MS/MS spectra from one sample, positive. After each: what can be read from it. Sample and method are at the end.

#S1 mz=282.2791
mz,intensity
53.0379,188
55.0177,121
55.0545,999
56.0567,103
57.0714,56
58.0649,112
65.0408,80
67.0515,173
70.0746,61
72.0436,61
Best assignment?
Ion C18H36NO+, likely [M+H]+ of C18H35NO; structure open. Likely class: Fatty Acyls. It comes off at 177 s.
Assigned peaks: 72.0436 C3H6NO+; 58.0649 C3H8N+; 55.0545 C4H7+; 55.0177 C3H3O+; 53.0379 C4H5+

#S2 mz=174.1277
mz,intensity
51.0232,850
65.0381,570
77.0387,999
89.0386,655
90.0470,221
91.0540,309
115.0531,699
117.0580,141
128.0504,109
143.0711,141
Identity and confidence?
Composition C12H16N+; not identified further. It comes off at 161 s.
Assigned peaks: 115.0531 C9H7+ (C3H9N lost); 91.0540 C7H7+ (C5H9N lost); 89.0386 C7H5+ (C5H11N lost); 77.0387 C6H5+ (C6H11N lost); 65.0381 C5H5+; 51.0232 C4H3+

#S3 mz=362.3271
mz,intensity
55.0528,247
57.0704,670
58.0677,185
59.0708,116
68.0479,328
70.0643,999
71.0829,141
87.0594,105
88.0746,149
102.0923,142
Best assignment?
Ion C20H44NO4+, likely [M+H]+ of C20H43NO4; structure open. Likely class: Organonitrogen compounds. It comes off at 115 s.
Structure candidates for C20H43NO4 [M+H]+, most likely first: CCCCCCCCCCCCN(CCOCCO)CCOCCO 0.22; CCCCCCCCCCCCOCCOCCN(CCO)CCO (in silico) 0.05; not listed 0.73
Assigned peaks: 102.0923 C5H12NO+; 88.0746 C4H10NO+; 70.0643 C4H8N+; 68.0479 C4H6N+; 57.0704 C4H9+; 55.0528 C4H7+

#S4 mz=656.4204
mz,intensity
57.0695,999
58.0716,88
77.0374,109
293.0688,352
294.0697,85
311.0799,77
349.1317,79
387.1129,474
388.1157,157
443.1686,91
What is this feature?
Unknown. It comes off at 196 s.

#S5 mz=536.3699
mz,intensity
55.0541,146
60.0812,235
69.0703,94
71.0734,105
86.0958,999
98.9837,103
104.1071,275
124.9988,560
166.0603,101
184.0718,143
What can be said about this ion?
[M+H]+ of LPC 19:1, C27H54NO7P. It comes off at 134 s.
Assigned peaks: 184.0718 C5H15NO4P+; 124.9988 C2H6O4P+; 104.1071 C5H14NO+; 98.9837 H4O4P+; 86.0958 C5H12N+; 69.0703 C5H9+; 60.0812 C3H10N+; 55.0541 C4H7+

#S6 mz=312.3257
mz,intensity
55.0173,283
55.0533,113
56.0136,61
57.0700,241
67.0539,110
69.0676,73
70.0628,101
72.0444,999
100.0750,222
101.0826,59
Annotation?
Ion C20H42NO+, likely [M+H]+ of C20H41NO; structure open. Likely class: Fatty Acyls. It comes off at 200 s.
Structure candidates for C20H41NO [M+H]+, most likely first: N,N-dimethyloctadecanamide, CCCCCCCCCCCCCCCCCC(=O)N(C)C 0.43; not listed 0.57
Assigned peaks: 100.0750 C5H10NO+; 72.0444 C3H6NO+; 67.0539 C5H7+; 57.0700 C4H9+; 55.0533 C4H7+; 55.0173 C3H3O+

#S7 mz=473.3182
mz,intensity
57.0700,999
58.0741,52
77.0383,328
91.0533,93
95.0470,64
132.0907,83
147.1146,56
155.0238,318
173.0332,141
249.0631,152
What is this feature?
Composition C29H46O3P+; not identified further. Likely class: Benzene and substituted derivatives. It comes off at 186 s.
Assigned peaks: 91.0533 C7H7+; 77.0383 C6H5+; 57.0700 C4H9+

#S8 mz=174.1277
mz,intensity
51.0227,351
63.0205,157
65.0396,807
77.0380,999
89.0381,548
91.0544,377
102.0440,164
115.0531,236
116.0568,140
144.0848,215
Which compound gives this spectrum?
Composition C12H16N+; not identified further. It comes off at 169 s.
Assigned peaks: 115.0531 C9H7+ (C3H9N lost); 91.0544 C7H7+ (C5H9N lost); 89.0381 C7H5+ (C5H11N lost); 77.0380 C6H5+ (C6H11N lost); 65.0396 C5H5+; 51.0227 C4H3+

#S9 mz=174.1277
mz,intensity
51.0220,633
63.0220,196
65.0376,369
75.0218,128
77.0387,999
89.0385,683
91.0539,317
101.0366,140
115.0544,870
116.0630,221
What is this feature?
C12H15N, [M+H]+: 2,2,4-Trimethyl-1,2-dihydroquinoline or an isomer (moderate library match). CC1=CC(C)(C)Nc2ccccc21. Class: Organoheterocyclic compounds > Quinolines and derivatives. It comes off at 168 s.
Assigned peaks: 115.0544 C9H7+ (C3H9N lost); 101.0366 C8H5+ (C4H11N lost); 91.0539 C7H7+ (C5H9N lost); 89.0385 C7H5+ (C5H11N lost); 77.0387 C6H5+ (C6H11N lost); 65.0376 C5H5+; 63.0220 C5H3+; 51.0220 C4H3+

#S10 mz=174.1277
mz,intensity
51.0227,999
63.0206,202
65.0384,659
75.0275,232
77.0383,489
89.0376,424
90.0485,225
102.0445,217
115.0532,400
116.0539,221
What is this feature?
Composition C12H16N+; not identified further. It comes off at 161 s.
Assigned peaks: 115.0532 C9H7+ (C3H9N lost); 89.0376 C7H5+ (C5H11N lost); 77.0383 C6H5+ (C6H11N lost); 65.0384 C5H5+; 51.0227 C4H3+

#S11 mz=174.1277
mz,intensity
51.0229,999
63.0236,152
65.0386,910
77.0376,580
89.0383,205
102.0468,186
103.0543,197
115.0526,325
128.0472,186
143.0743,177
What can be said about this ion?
Composition C12H16N+; not identified further. It comes off at 162 s.
Assigned peaks: 115.0526 C9H7+ (C3H9N lost); 103.0543 C8H7+ (C4H9N lost); 89.0383 C7H5+ (C5H11N lost); 77.0376 C6H5+ (C6H11N lost); 65.0386 C5H5+; 63.0236 C5H3+; 51.0229 C4H3+

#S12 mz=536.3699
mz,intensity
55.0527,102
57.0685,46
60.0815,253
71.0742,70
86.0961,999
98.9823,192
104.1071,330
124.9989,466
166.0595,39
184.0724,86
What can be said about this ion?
Ion C27H55NO7P+, likely [M+H]+ of C27H54NO7P; structure open. Likely class: Glycerophospholipids. It comes off at 133 s.
Structure candidates for C27H54NO7P [M+H]+, most likely first: CCCCCCC1CC1CCCCCCCCCC(=O)OCC(O)COP(=O)([O-])OCC[N+](C)(C)C 0.13; not listed 0.87
Assigned peaks: 184.0724 C5H15NO4P+; 124.9989 C2H6O4P+; 104.1071 C5H14NO+; 98.9823 H4O4P+; 86.0961 C5H12N+; 60.0815 C3H10N+; 57.0685 C4H9+; 55.0527 C4H7+

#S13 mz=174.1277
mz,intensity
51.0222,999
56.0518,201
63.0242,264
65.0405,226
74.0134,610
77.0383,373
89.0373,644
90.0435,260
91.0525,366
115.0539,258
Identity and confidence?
Ion C12H16N+, likely [M+H]+ of C12H15N; structure open. It comes off at 148 s.
Structure candidates for C12H15N [M+H]+, most likely first: 2,2,4-Trimethyl-1,2-dihydroquinoline, CC1=CC(C)(C)Nc2ccccc21 0.21; 3-butyl-1H-indole, CCCCc1c[nH]c2ccccc12 0.11; MPTP, CN1CC=C(c2ccccc2)CC1 0.09; not listed 0.59
Assigned peaks: 115.0539 C9H7+ (C3H9N lost); 91.0525 C7H7+ (C5H9N lost); 89.0373 C7H5+ (C5H11N lost); 77.0383 C6H5+ (C6H11N lost); 63.0242 C5H3+; 51.0222 C4H3+

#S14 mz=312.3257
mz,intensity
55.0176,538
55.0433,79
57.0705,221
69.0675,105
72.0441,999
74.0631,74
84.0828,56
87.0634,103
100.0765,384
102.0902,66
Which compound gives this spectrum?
Ion C20H42NO+, likely [M+H]+ of C20H41NO; structure open. Likely class: Fatty Acyls. It comes off at 202 s.
Structure candidates for C20H41NO [M+H]+, most likely first: N,N-dimethyloctadecanamide, CCCCCCCCCCCCCCCCCC(=O)N(C)C 0.43; not listed 0.57
Assigned peaks: 102.0902 C5H12NO+; 100.0765 C5H10NO+; 72.0441 C3H6NO+; 57.0705 C4H9+; 55.0176 C3H3O+

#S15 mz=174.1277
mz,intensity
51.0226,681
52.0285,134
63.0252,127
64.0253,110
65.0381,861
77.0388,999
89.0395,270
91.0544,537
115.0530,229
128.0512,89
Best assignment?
Composition C12H16N+; not identified further. It comes off at 147 s.
Assigned peaks: 115.0530 C9H7+ (C3H9N lost); 91.0544 C7H7+ (C5H9N lost); 89.0395 C7H5+ (C5H11N lost); 77.0388 C6H5+ (C6H11N lost); 65.0381 C5H5+; 51.0226 C4H3+

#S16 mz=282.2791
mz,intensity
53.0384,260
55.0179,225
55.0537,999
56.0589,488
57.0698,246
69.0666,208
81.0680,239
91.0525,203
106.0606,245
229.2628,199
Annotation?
Ion C18H36NO+, likely [M+H]+ of C18H35NO; structure open. Likely class: Fatty Acyls. It comes off at 177 s.
Assigned peaks: 91.0525 C7H7+; 81.0680 C6H9+; 57.0698 C4H9+; 55.0537 C4H7+; 55.0179 C3H3O+; 53.0384 C4H5+

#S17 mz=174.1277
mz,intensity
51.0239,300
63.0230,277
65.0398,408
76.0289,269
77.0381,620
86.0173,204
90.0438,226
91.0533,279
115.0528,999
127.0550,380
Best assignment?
Composition C12H16N+; not identified further. It comes off at 147 s.
Assigned peaks: 115.0528 C9H7+ (C3H9N lost); 91.0533 C7H7+ (C5H9N lost); 77.0381 C6H5+ (C6H11N lost); 65.0398 C5H5+; 63.0230 C5H3+; 51.0239 C4H3+

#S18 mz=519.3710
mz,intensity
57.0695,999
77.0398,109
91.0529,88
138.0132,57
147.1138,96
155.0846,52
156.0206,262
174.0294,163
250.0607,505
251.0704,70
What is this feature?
Not annotated. It comes off at 175 s.

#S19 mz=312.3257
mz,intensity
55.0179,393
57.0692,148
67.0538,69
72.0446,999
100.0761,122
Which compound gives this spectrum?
Ion C20H42NO+, likely [M+H]+ of C20H41NO; structure open. Likely class: Fatty Acyls. It comes off at 202 s.
Assigned peaks: 100.0761 C5H10NO+; 72.0446 C3H6NO+; 67.0538 C5H7+; 57.0692 C4H9+; 55.0179 C3H3O+

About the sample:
Source: Antarctic bacteria
Instrument: Agilent QTOF
Preparation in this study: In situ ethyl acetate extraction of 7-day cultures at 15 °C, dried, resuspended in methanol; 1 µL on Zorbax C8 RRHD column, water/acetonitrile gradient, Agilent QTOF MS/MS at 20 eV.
Sample metadata: medium: ES
Data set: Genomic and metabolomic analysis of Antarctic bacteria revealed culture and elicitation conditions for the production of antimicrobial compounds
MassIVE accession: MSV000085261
